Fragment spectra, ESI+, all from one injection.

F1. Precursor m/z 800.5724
strong (>30%): 143.1068 [C8H15O2+] 171.1381 [C10H19O2+] 199.1694 [C12H23O2+] 227.2008 [C14H27O2+]
medium (5-30%): 57.0704 [C4H9+]
weak (<5%): 71.0859 89.0597 184.0735
Interpretation: Likely formula C40H78O14 ([M+NH4]+, ion C40H82NO14+). Estimated probability 0.99. Retention time: 396 s.
Possible structures for C40H78O14 [M+NH4]+ (probability): CCCCCCCCCC(=O)OCCOCCOCCOCCOCCOCCOCCOCCOCCOCCOCCOC(=O)CCCCCCC 0.47; CCCCCCCCCCCC(=O)OCCOCCOCCOCCOCCOCCOCCOCCOCCOCCOCCOC(=O)CCCCC 0.18; CCCCCCCCCC(=O)OCCOCCOCCOCCOCCOCCOCCOCCOCCOCCOCCOC(=O)C(CC)CCCC 0.08; other 0.27

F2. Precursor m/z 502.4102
strong (>30%): 170.1541 [C10H20NO+] 226.2168 [C14H28NO+]
medium (5-30%): 171.1381 [C10H19O2+] 198.1854 [C12H24NO+] 227.2008 [C14H27O2+] 320.2433 [C16H34NO5+ (loss of C12H22O)]
weak (<5%): 57.0704 194.1384 376.3060
Interpretation: Best ion formula, uncertain: C28H56NO6+. Estimated probability 0.71. Retention time: 400 s.

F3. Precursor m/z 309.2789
strong (>30%): 309.2793 [precursor]
medium (5-30%): 55.0548 [C4H7+] 57.0704 [C4H9+] 67.0546 [C5H7+] 69.0703 [C5H9+] 81.0702 [C6H9+] 83.0858 [C6H11+] 95.0856 [C7H11+] 97.1013 [C7H13+] 109.1013 [C8H13+]
weak (<5%): 93.0700 [C7H9+] 99.0442 107.0856 [C8H11+] 121.1013 [C9H13+ (loss of C11H24O2)]
Interpretation: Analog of FA 16:1; mass difference +54.0470, +C4H6. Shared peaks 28, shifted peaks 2. That gives C20H36O2 ([M+H]+). Retention time: 407 s.

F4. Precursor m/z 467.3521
strong (>30%): 95.0856 [C7H11+] 109.1013 [C8H13+] 175.1483 [C13H19+] 187.1483 [C14H19+] 201.1638 [C15H21+] 467.3518 [precursor]
medium (5-30%): 121.1013 [C9H13+] 123.1169 [C9H15+] 133.1013 [C10H13+] 151.1119 [C10H15O+] 173.1325 [C13H17+] 189.1639 [C14H21+] 269.2267 407.3315 [C29H43O+ (loss of C2H4O2)]
Interpretation: Level 3: related to the [M+H-H2O]+ ion of methyl betulonate, C=C(C)C1CCC2(C(=O)OC)CCC3(C)C(CCC4C5(C)CCC(=O)C(C)(C)C5CCC43C)C12, with +O (+15.9949 Da). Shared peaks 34, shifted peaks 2. Ion formula C31H47O3+. Suggests an extra oxygen (hydroxylated or oxidized form). The link is tentative. Retention time: 413 s.

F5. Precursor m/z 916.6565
strong (>30%): 171.1381 [C10H19O2+] 199.1694 [C12H23O2+] 227.2009 [C14H27O2+]
medium (5-30%): 57.0704 [C4H9+]
weak (<5%): 89.0598 95.0855 109.1013
Interpretation: Likely formula C46H90O16 ([M+NH4]+, ion C46H94NO16+). Estimated probability 0.96. Retention time: 413 s.
Possible structures for C46H90O16 [M+NH4]+ (probability): CCCCCCCCCCCC(=O)OCCOCCOCCOCCOCCOCCOCCOCCOCCOCCOCCOCCOCCOC(=O)CCCCCCC (in silico) 0.22; other 0.78

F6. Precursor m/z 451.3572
strong (>30%): 81.0701 [C6H9+] 95.0856 [C7H11+] 109.1013 [C8H13+] 175.1482 [C13H19+] 187.1483 [C14H19+] 189.1638 [C14H21+] 201.1639 [C15H21+] 203.1796 [C15H23+] 391.3361 [C29H43+ (loss of C2H4O2)] 451.3572 [precursor]
medium (5-30%): 107.0856 [C8H11+] 121.1012 [C9H13+] 215.1798 [C16H23+] 241.1954 [C18H25+]
Interpretation: C31H48O3, seen as [M+H-H2O]+. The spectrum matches methyl betulonate, C=C(C)C1CCC2(C(=O)OC)CCC3(C)C(CCC4C5(C)CCC(=O)C(C)(C)C5CCC43C)C12 (MSI level 2). Class: Lipids and lipid-like molecules > Prenol lipids. Retention time: 417 s.

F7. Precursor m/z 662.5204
strong (>30%): 198.1854 [C12H24NO+]
medium (5-30%): 170.1541 [C10H20NO+] 226.2167 [C14H28NO+] 227.2008 [C14H27O2+] 254.2480 [C16H32NO+]
weak (<5%): 171.1382 [C10H19O2+] 199.1693
Interpretation: The ion is best explained as C36H72NO9+. Retention time: 418 s.

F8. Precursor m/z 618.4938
strong (>30%): 198.1855 [C12H24NO+]
medium (5-30%): 226.2168 [C14H28NO+] 227.2009 [C14H27O2+] 254.2482 [C16H32NO+]
weak (<5%): 170.1541 171.1382 [C10H19O2+] 199.1694 436.3279
Interpretation: Level 4: C34H68NO8+. Retention time: 420 s.

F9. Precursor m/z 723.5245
strong (>30%): 171.1381 [C10H19O2+] 227.2008 [C14H27O2+]
medium (5-30%): 57.0704 [C4H9+] 199.1693 [C12H23O2+] 373.2480
Interpretation: Composition C38H75O12+; not identified further. Another ion of the same compound would help confirm this. Estimated probability 0.92. Retention time: 421 s.

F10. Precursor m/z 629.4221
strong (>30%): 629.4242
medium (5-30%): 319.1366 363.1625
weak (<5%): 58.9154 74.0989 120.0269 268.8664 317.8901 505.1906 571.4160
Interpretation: Unknown. Retention time: 422 s.

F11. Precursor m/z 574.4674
strong (>30%): 170.1541 [C10H20NO+] 198.1853 [C12H24NO+] 254.2480 [C16H32NO+]
medium (5-30%): 171.1382 [C10H19O2+] 226.2167 [C14H28NO+] 227.2007 [C14H27O2+] 255.2319 [C16H31O2+]
weak (<5%): 199.1694 392.3009
Interpretation: Best ion formula, uncertain: C32H64NO7+. Estimated probability 0.55. Retention time: 423 s.

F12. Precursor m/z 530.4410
strong (>30%): 198.1854 [C12H24NO+] 226.2167 [C14H28NO+]
medium (5-30%): 199.1694 [C12H23O2+] 227.2008 [C14H27O2+] 254.2480 [C16H32NO+]
weak (<5%): 170.1539 171.1382 [C10H19O2+] 194.1387 348.2747 376.3059
Interpretation: Best ion formula, uncertain: C30H60NO6+. Estimated probability 0.82. Retention time: 423 s.

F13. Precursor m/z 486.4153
strong (>30%): 198.1854 [C12H24NO+] 226.2168 [C14H28NO+] 254.2480 [C16H32NO+]
medium (5-30%): 150.1126 [C6H16NO3+] 170.1541 [C10H20NO+] 171.1381 [C10H19O2+] 199.1694 [C12H23O2+] 227.2007 [C14H27O2+] 304.2486 [C16H34NO4+ (loss of C12H22O)]
weak (<5%): 255.2314 332.2800 360.3113
Interpretation: Best ion formula, uncertain: C28H56NO5+. Estimated probability 0.74. Retention time: 425 s.

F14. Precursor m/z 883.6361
strong (>30%): 199.1695 [C12H23O2+] 227.2010 [C14H27O2+]
medium (5-30%): 171.1382 [C10H19O2+] 255.2321 [C16H31O2+]
weak (<5%): 57.0705 [C4H9+] 71.0860 81.0701 85.1014 89.0599 95.0857
Interpretation: Composition C46H91O15+; not identified further. Another ion of the same compound would help confirm this. Estimated probability 0.92. Retention time: 435 s.

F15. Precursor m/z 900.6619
strong (>30%): 171.1382 [C10H19O2+] 199.1695 [C12H23O2+] 227.2010 [C14H27O2+] 255.2322 [C16H31O2+]
weak (<5%): 57.0704 [C4H9+] 71.0859 81.0702 89.0599 95.0856
Interpretation: Likely formula C46H90O15 ([M+NH4]+, ion C46H94NO15+). Class: Glycerolipids. Estimated probability 0.97. Retention time: 436 s.
Possible structures for C46H90O15 [M+NH4]+ (probability): CCCCCCCCCCCC(=O)OCCOCCOCCOCCOCCOCCOCCOCCOCCOCCOCCOCCOC(=O)CCCCCCCCC 0.48; CCCCCCCCCCCCCC(=O)OCCOCCOCCOCCOCCOCCOCCOCCOCCOCCOCCOCCOC(=O)CCCCCCC (in silico) 0.08; other 0.44

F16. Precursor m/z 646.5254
strong (>30%): 226.2170 [C14H28NO+]
medium (5-30%): 198.1855 [C12H24NO+] 227.2010 [C14H27O2+]
weak (<5%): 254.2478 282.2797 464.3594
Interpretation: The ion is best explained as C36H72NO8+. Retention time: 441 s.

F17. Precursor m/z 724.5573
strong (>30%): 171.1382 [C10H19O2+] 199.1694 [C12H23O2+] 227.2009 [C14H27O2+] 255.2322 [C16H31O2+]
weak (<5%): 57.0704 [C4H9+] 85.1013 95.0855
Interpretation: Likely formula C38H74O11 ([M+NH4]+, ion C38H78NO11+). Estimated probability 0.95. Retention time: 442 s.
Possible structures for C38H74O11 [M+NH4]+ (probability): CCCCCCCCCCCCCC(=O)OCCOCCOCCOCCOCCOCCOCCOCCOC(=O)CCCCCCC (in silico) 0.18; CCCCCCCCCCCC(=O)OCCOCCOCCOCCOCCOCCOCCOCCOC(=O)CCCCCCCCC 0.04; other 0.78

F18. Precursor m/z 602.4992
strong (>30%): 226.2169 [C14H28NO+]
medium (5-30%): 198.1855 [C12H24NO+] 227.2008 [C14H27O2+]
weak (<5%): 254.2480 [C16H32NO+] 282.2796 420.3325
Interpretation: Composition C34H68NO7+; not identified further. Class: Fatty Acyls. Estimated probability 0.94. Retention time: 443 s.

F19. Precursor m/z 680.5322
strong (>30%): 171.1382 [C10H19O2+] 199.1695 [C12H23O2+] 227.2009 [C14H27O2+] 255.2322 [C16H31O2+]
weak (<5%): 57.0704 [C4H9+] 71.0859 95.0857
Interpretation: Likely formula C36H70O10 ([M+NH4]+, ion C36H74NO10+). Estimated probability 0.99. Retention time: 444 s.
Possible structures for C36H70O10 [M+NH4]+ (probability): CCCCCCCCCCCC(=O)OCCOCCOCCOCCOCCOCCOCCOC(=O)CCCCCCCCC 0.50; CCCCCCCCCCCCCC(=O)OCCOCCOCCOCCOCCOCCOCCOC(=O)CCCCCCC (in silico) 0.06; other 0.44

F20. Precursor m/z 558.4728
strong (>30%): 226.2170 [C14H28NO+]
medium (5-30%): 198.1855 [C12H24NO+] 227.2009 [C14H27O2+] 376.3065 [C20H42NO5+ (loss of C12H22O)]
weak (<5%): 254.2484 282.2794
Interpretation: Composition C32H64NO6+; not identified further. Estimated probability 1.00. Retention time: 444 s.

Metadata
Organism or sample type: Homo sapiens
Acquired on: Q Exactive
Sample metadata: method: C18 reverse phase, positive ESI, Q Exactive; time: day 18; material: saliva swab; extract: methanol-water (4:1); treatment: bacteriophage therapy with antibiotics; clinical group: Staphylococcus aureus device infection
Study: Bacteriophage
MassIVE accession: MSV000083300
